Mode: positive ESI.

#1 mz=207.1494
58.066	5% C3H8N+
62.061	3%
83.049	4% C5H7O+
89.061	3%
95.086	3%
105.033	3%
105.070	6% C8H9+
106.065	5% C7H8N+
107.073	9%
107.086	3%
109.065	4% C7H9O+
119.085	8% C9H11+
120.081	3%
121.102	4%
123.081	4% C8H11O+
133.076	15% C8H9N2+
133.088	10%
133.100	4%
134.096	11% C9H12N+
137.096	5% C9H13O+
143.086	4% C11H11+
147.080	8% C10H11O+
147.092	5% C9H11N2+
147.117	6% C11H15+
148.076	5% C9H10NO+
148.099	100% C9H12N2+•
149.071	4%
149.096	18% C10H13O+
161.059	4%
161.095	11% C11H13O+
165.090	4%
175.122	6% C11H15N2+
189.090	6%
190.146	67% C12H18N2+•
194.791	3%
Call: Likely formula C12H18N2O ([M+H]+, ion C12H19N2O+). Retention 2.9 min.
Chance of each structure for C12H18N2O [M+H]+: CCCCc1ccc(N=CNO)c(C)c1, p=0.24; 1-[4-(dimethylamino)phenyl]-N-propan-2-ylmethanimine oxide, CC(C)[N+]([O-])=Cc1ccc(N(C)C)cc1, p=0.04; other, p=0.72

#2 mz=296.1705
74.097	35%
87.045	4% C4H7O2+
89.060	4% C4H9O2+
91.054	4% C7H7+
97.065	5% C6H9O+
101.060	4% C5H9O2+
103.039	100% C4H7O3+
115.075	6% C6H11O2+
120.092	4%
147.065	13% C6H11O4+
158.818	4%
219.118	9%
250.155	4%
276.159	5%
Call: The ion is C12H26NO7+. Retention 2.9 min.

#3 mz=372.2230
55.019	3%
73.029	17% C3H5O2+
74.097	14%
87.044	2%
89.060	12% C4H9O2+
91.058	3%
99.044	100% C5H7O2+
103.039	3%
117.055	13% C5H9O3+
133.086	3%
161.081	6% C7H13O4+
220.795	6%
372.220	4% precursor
Call: Likely formula C15H30O9 ([M+NH4]+, ion C15H34NO9+). Class: Carboxylic acids and derivatives. Retention 2.9 min.
Chance of each structure for C15H30O9 [M+NH4]+: O=C(O)CCOCCOCCOCCOCCOCCOCCO, p=0.30; O=C(CCOCCOCCOCCO)OCCOCCOCCO (in silico), p=0.08; other, p=0.62

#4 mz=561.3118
69.034	5% C4H5O+
73.029	25% C3H5O2+
81.034	25% C5H5O+
83.050	14% C5H7O+
85.029	10% C4H5O2+
87.045	35% C4H7O2+
89.060	100% C4H9O2+
95.050	57% C6H7O+
99.044	15% C5H7O2+
109.065	8% C7H9O+
111.044	100% C6H7O2+
112.958	4%
113.060	10% C6H9O2+
125.060	6% C7H9O2+
133.086	36% C6H13O3+
137.059	11% C8H9O2+
155.070	20% C8H11O3+
157.086	4% C8H13O3+
199.096	45% C10H15O4+
217.806	24%
243.122	11%
386.969	4%
Call: The ion is C24H49O14+. This ion alone may not settle the call. Retention 3.0 min.

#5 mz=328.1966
59.050	62% C3H7O+
74.097	16%
86.060	8%
87.044	4%
89.060	31% C4H9O2+
103.039	32% C4H7O3+
103.076	36% C5H11O2+
117.055	100% C5H9O3+
133.086	13% C6H13O3+
147.102	9% C7H15O3+
161.081	5% C7H13O4+
172.913	3%
219.848	11%
310.174	3%
328.193	17%
Call: Likely formula C13H26O8 ([M+NH4]+, ion C13H30NO8+). Class: Carboxylic acids and derivatives. Retention 3.0 min.
Chance of each structure for C13H26O8 [M+NH4]+: COC(=O)COCCOCCOCCOCCOCCO, p=0.23; other, p=0.77

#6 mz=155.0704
51.941	6%
55.935	19%
57.034	3% C3H5O+
67.055	18% C5H7+
69.034	9% C4H5O+
69.070	5% C5H9+
71.013	3% C3H3O2+
71.050	14% C4H7O+
72.938	29%
81.034	3% C5H5O+
81.070	9% C6H9+
83.930	4%
85.946	3%
90.948	11%
95.050	67% C6H7O+
95.086	10%
96.058	4%
97.065	11% C6H9O+
99.044	9% C5H7O2+
109.065	10% C7H9O+
109.102	16%
112.053	4%
113.060	5% C6H9O2+
113.964	28%
122.072	3%
125.060	8% C7H9O2+
127.076	9% C7H11O2+
128.951	7%
131.975	18%
137.060	7% C8H9O2+
137.096	15%
140.047	25% C7H8O3+•
140.951	4%
146.962	7%
149.962	6%
155.070	100% precursor
Call: The ion is C8H11O3+. Retention 3.0 min.

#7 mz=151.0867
53.039	4%
58.029	5% C2H4NO+
65.039	13% C5H5+
67.055	5% C5H7+
79.055	6% C6H7+
81.070	10% C6H9+
84.056	3%
91.055	8% C7H7+
92.050	11% C6H6N+
93.034	16% C6H5O+
93.058	6%
93.070	9% C7H9+
94.066	61% C6H8N+
95.049	14% C6H7O+
95.086	9% C7H11+
104.050	7% C7H6N+
105.004	3%
105.045	5% C6H5N2+
105.070	11%
106.065	20% C7H8N+
107.086	6%
108.069	100% C6H8N2+•
109.065	12% C7H9O+
109.102	6%
111.044	29%
119.049	4%
120.045	45% C7H6NO+
121.052	12% C7H7NO+•
122.060	10% C7H8NO+
123.080	9%
123.092	21% C7H11N2+
123.117	4%
128.019	5%
133.065	6%
133.076	6% C8H9N2+
151.087	37% precursor
Call: The ion is C8H11N2O+. Retention 3.0 min.

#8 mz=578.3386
66.990	3%
67.055	9% C5H7+
69.034	3%
73.029	24% C3H5O2+
81.034	18% C5H5O+
81.070	3%
83.050	13% C5H7O+
87.045	27% C4H7O2+
89.060	93% C4H9O2+
95.050	28% C6H7O+
99.044	13% C5H7O2+
107.071	6% C4H11O3+
109.065	3%
111.044	100% C6H7O2+
113.060	23% C6H9O2+
133.086	47% C6H13O3+
137.059	10% C8H9O2+
143.167	3%
151.097	5% C6H15O4+
155.070	20% C8H11O3+
157.085	8% C8H13O3+
199.097	53% C10H15O4+
201.112	6% C10H17O4+
208.106	3%
243.122	14% C12H19O5+
312.119	3%
374.032	3%
388.054	3%
475.046	3%
Call: Likely formula C24H48O14 ([M+NH4]+, ion C24H52NO14+). Class: Organooxygen compounds. Retention 3.0 min.

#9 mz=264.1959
56.050	3%
58.066	22% C3H8N+
91.055	100% C7H7+
93.058	5%
172.133	38% C9H18NO2+
264.196	79% precursor
Call: Likely formula C16H26NO2 ([M]+, ion C16H26NO2+). Class: Benzene and substituted derivatives. Retention 3.0 min.
Chance of each structure for C16H26NO2 [M]+: C[N+](C)(CCCCCCC(=O)O)Cc1ccccc1 (in silico), p=0.18; other, p=0.82

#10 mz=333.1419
74.097	6% C4H12N+
81.070	14% C6H9+
93.012	3%
98.097	43% C6H12N+
109.064	4%
135.080	6% C9H11O+
137.059	4%
151.075	5% C9H11O2+
177.090	4% C11H13O2+
217.183	23%
219.026	63% C9H6F3O3+
227.106	4%
233.101	6%
246.079	4%
269.118	5%
287.131	4%
303.335	8%
316.076	6%
316.116	100% C15H17F3NO3+
333.140	83% precursor
Call: Level 4: C15H19F3N2O3 | [M+H]+. Retention 3.0 min.

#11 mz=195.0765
53.039	3%
55.019	3%
58.029	3%
65.039	9% C5H5+
79.055	5% C6H7+
89.060	7%
92.050	12% C6H6N+
93.034	9% C6H5O+
93.058	3%
93.070	5% C7H9+
94.066	37% C6H8N+
95.050	10% C6H7O+
104.050	6% C7H6N+
105.045	4% C6H5N2+
106.066	16% C7H8N+
107.085	6% C8H11+
108.069	100% C6H8N2+•
109.065	2%
111.044	17% C6H7O2+
120.045	36% C7H6NO+
121.052	4%
121.101	3%
122.060	7% C7H8NO+
123.092	15% C7H11N2+
125.060	3%
131.086	3%
133.076	5% C8H9N2+
135.080	5%
135.117	11%
137.059	4%
138.066	7%
149.071	3%
149.096	7%
163.073	3%
165.088	5%
177.091	4%
Call: Likely formula C9H10N2O3 ([M+H]+, ion C9H11N2O3+). Retention 3.0 min.

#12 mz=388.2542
74.097	7%
87.045	4% C4H7O2+
89.060	100% C4H9O2+ (piece *CCOCCO)
107.070	3%
133.086	45% C6H13O3+ (piece *CCOCCOCCO)
177.112	10% C8H17O4+ (piece *CCOCCOCCOCCO)
371.227	2%
Call: [M+NH4]+ of C16H34O9: Octaethylene glycol, OCCOCCOCCOCCOCCOCCOCCOCCO. Class: Organooxygen compounds. Retention 3.0 min.
Chance of each structure for C16H34O9 [M+NH4]+: Octaethylene glycol, OCCOCCOCCOCCOCCOCCOCCOCCO, p=0.91; other, p=0.09

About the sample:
Source given for the study: environmental samples
MS platform: Q Exactive HF
Preparation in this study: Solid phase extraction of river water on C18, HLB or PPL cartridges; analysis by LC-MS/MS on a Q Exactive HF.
Material: river water dissolved organic matter
Extract: PPL solid phase extraction
Data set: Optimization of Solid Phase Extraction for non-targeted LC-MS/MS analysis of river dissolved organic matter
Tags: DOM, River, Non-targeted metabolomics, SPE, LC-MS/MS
